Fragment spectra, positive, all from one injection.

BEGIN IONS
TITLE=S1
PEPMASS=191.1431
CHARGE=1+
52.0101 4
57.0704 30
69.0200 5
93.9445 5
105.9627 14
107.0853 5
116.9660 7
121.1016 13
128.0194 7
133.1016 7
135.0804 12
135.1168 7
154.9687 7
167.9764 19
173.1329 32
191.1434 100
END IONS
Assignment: Ion formula C13H19O+; adduct and structure open. Retention 4.9 min.
Annotated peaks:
- 57.0704 C4H9+
- 107.0853 C8H11+
- 121.1016 C9H13+
- 133.1016 C10H13+
- 135.0804 C9H11O+
- 135.1168 C10H15+
- 173.1329 C13H17+
- 191.1434 C13H19O+ precursor

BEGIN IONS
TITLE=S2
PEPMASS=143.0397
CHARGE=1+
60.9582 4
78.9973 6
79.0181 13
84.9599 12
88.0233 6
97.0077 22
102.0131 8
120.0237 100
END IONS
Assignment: Not annotated. Retention 3.2 min.

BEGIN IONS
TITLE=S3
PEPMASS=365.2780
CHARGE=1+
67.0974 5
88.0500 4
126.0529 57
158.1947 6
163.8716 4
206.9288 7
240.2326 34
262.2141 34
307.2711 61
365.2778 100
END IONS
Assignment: [M+Na]+ of C19H38N2O3: Lauramidopropyl betaine, CCCCCCCCCCCC(=O)NCCC[N+](C)(C)CC(=O)[O-], or an isomer much like it. Retention 4.9 min.
Chance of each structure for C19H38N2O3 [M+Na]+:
- Lauramidopropyl betaine, CCCCCCCCCCCC(=O)NCCC[N+](C)(C)CC(=O)[O-] 0.93
- none of these 0.07
Annotated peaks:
- 126.0529 C4H9NNaO2+
- 240.2326 C15H30NO+
- 262.2141 C15H29NNaO+
- 307.2711 C17H36N2NaO+
- 365.2778 C19H38N2NaO3+ precursor

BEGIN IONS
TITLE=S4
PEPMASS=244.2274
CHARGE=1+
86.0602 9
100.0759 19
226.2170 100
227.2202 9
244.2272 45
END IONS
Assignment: C14H30NO2+; most likely C14H29NO2 as [M+H]+. No structure assigned. Retention 4.4 min.
Annotated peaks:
- 86.0602 C4H8NO+
- 100.0759 C5H10NO+
- 226.2170 C14H28NO+
- 244.2272 C14H30NO2+ precursor

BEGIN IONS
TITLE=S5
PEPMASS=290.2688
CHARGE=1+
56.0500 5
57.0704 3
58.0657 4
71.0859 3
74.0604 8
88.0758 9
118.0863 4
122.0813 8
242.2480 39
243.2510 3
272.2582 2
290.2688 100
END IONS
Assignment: C16H36NO3+; most likely C16H35NO3 as [M+H]+. No structure assigned. Retention 5.1 min.
Chance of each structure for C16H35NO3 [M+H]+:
- N,N-bis(2-hydroxyethyl)dodecan-1-amine oxide, CCCCCCCCCCCC[N+]([O-])(CCO)CCO 0.49
- none of these 0.51
Annotated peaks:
- 56.0500 C3H6N+
- 57.0704 C4H9+
- 58.0657 C3H8N+
- 71.0859 C5H11+
- 74.0604 C3H8NO+
- 88.0758 C4H10NO+
- 118.0863 C5H12NO2+
- 122.0813 C4H12NO3+
- 242.2480 C15H32NO+
- 272.2582 C16H34NO2+
- 290.2688 C16H36NO3+ precursor

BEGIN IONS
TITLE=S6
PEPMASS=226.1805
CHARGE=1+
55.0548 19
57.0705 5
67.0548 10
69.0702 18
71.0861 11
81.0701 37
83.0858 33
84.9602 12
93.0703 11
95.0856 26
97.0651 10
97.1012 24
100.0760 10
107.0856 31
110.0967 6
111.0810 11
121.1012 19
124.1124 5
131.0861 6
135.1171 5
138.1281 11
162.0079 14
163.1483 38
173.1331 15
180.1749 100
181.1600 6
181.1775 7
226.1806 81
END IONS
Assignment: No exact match. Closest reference: FA 13:1;O2 ([M+H-H2O]+ 227.1642), shifted by -0.9840 (+HN -O). That gives C13H24NO2+. Likely change: O replaced by NH (such as acid to amide). The link is tentative. Retention 4.3 min.
Annotated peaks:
- 55.0548 C4H7+
- 57.0705 C4H9+
- 67.0548 C5H7+
- 69.0702 C5H9+
- 71.0861 C5H11+
- 81.0701 C6H9+
- 83.0858 C6H11+
- 93.0703 C7H9+
- 95.0856 C7H11+
- 97.0651 C6H9O+
- 97.1012 C7H13+
- 100.0760 C5H10NO+
- 107.0856 C8H11+
- 110.0967 C7H12N+
- 111.0810 C7H11O+
- 121.1012 C9H13+
- 124.1124 C8H14N+
- 135.1171 C10H15+
- 138.1281 C9H16N+
- 163.1483 C12H19+
- 180.1749 C12H22N+
- 226.1806 C13H24NO2+ precursor

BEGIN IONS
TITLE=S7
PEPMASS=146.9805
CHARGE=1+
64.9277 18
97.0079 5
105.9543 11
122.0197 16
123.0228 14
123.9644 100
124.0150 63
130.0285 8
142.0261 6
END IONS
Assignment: Not annotated. Retention 3.9 min.

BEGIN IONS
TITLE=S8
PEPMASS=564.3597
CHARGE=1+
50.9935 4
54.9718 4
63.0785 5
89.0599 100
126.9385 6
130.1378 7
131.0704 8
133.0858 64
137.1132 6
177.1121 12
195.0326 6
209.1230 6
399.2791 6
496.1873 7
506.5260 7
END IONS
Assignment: [M+NH4]+ of C24H50O13: dodecaethylene glycol, OCCOCCOCCOCCOCCOCCOCCOCCOCCOCCOCCOCCO. Retention 3.0 min.
Chance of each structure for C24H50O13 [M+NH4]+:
- dodecaethylene glycol, OCCOCCOCCOCCOCCOCCOCCOCCOCCOCCOCCOCCO 0.93
- none of these 0.07
Annotated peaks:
- 89.0599 C4H9O2+ from *CCOCCO
- 131.0704 C6H11O3+
- 133.0858 C6H13O3+ from *CCOCCOCCO
- 177.1121 C8H17O4+ from *CCOCCOCCOCCO

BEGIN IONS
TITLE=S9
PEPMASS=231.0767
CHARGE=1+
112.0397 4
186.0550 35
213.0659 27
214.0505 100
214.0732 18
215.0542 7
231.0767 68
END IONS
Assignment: C12H11N2O3+; most likely C12H10N2O3 as [M+H]+. No structure assigned. Retention 3.3 min.
Chance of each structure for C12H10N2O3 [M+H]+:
- 2-amino-5-(2-hydroxyanilino)cyclohexa-2,5-diene-1,4-dione, NC1=CC(=O)C(Nc2ccccc2O)=CC1=O 0.18
- 4,6-diaminodibenzofuran-2,8-diol, Nc1cc(O)cc2c1oc1c(N)cc(O)cc12 0.07
- 2-amino-5-(3-hydroxyanilino)cyclohexa-2,5-diene-1,4-dione, NC1=CC(=O)C(Nc2cccc(O)c2)=CC1=O 0.06
- 2,8-diaminodibenzofuran-4,6-diol, Nc1cc(O)c2oc3c(O)cc(N)cc3c2c1 0.04
- none of these 0.65
Annotated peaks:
- 112.0397 C5H6NO2+
- 186.0550 C11H8NO2+
- 213.0659 C12H9N2O2+
- 214.0505 C12H8NO3+
- 214.0732 C12H10N2O2+•
- 231.0767 C12H11N2O3+ precursor

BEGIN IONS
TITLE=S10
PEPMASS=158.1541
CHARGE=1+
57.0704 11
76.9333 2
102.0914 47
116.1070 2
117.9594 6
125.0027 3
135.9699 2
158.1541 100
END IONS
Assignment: C9H20NO+; most likely C9H19NO as [M+H]+. No structure assigned. Retention 4.6 min.
Annotated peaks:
- 57.0704 C4H9+
- 102.0914 C5H12NO+
- 116.1070 C6H14NO+
- 158.1541 C9H20NO+ precursor

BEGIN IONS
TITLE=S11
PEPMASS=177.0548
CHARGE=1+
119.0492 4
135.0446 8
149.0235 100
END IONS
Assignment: Ion formula C10H9O3+; adduct and structure open. Retention 5.0 min.
Annotated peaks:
- 119.0492 C8H7O+
- 135.0446 C8H7O2+
- 149.0235 C8H5O3+

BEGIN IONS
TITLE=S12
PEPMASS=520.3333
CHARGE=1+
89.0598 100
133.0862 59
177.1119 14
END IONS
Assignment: [M+NH4]+ of C22H46O12: undecaethylene glycol, OCCOCCOCCOCCOCCOCCOCCOCCOCCOCCOCCO. Retention 2.9 min.
Chance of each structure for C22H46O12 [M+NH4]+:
- undecaethylene glycol, OCCOCCOCCOCCOCCOCCOCCOCCOCCOCCOCCO 0.96
- none of these 0.04
Annotated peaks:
- 89.0598 C4H9O2+ from *CCOCCO
- 133.0862 C6H13O3+ from *CCOCCOCCO
- 177.1119 C8H17O4+ from *CCOCCOCCOCCO

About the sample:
Mass spectrometer: Q Exactive
Method: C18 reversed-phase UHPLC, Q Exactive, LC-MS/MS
Run type: standard
Material: Sigma chemical standard mixture
Dataset: ONR - Primary - Standards
Repository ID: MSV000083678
